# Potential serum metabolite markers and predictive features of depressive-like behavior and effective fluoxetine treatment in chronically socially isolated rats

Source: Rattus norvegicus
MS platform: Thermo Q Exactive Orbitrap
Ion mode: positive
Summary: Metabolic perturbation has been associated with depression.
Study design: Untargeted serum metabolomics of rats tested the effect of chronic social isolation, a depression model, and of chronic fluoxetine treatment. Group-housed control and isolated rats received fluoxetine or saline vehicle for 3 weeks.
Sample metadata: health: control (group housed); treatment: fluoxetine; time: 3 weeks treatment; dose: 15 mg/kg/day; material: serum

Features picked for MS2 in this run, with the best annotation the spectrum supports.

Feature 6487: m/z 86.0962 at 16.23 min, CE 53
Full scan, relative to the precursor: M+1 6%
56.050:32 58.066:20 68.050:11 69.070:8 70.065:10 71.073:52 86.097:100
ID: Main product ions: 58.066 C3H8N+, 56.050 C3H6N+. Composition C5H12N+; not identified further. Class: Organonitrogen compounds.

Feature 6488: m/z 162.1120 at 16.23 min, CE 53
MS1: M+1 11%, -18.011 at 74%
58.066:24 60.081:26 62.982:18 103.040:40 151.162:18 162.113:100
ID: Assigned ions: 103.040 C4H7O3+, 60.081 C3H10N+, 58.066 C3H8N+. Composition C7H16NO3+; not identified further.

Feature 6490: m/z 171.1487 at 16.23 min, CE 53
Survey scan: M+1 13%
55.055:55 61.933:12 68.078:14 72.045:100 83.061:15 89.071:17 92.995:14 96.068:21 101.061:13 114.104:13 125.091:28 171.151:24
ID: Peaks explained: 72.045 C3H6NO+, 55.055 C4H7+. C9H19N2O+; most likely C9H18N2O as [M+H]+. No structure assigned.
Structure candidates for C9H18N2O [M+H]+, most likely first: 3-Cyclohexyl-1,1-dimethylurea, CN(C)C(=O)NC1CCCCC1 0.11; N,N,4,4,6-pentamethyl-5,6-dihydro-1,3-oxazin-2-amine, CC1CC(C)(C)N=C(N(C)C)O1 0.06; not listed 0.83
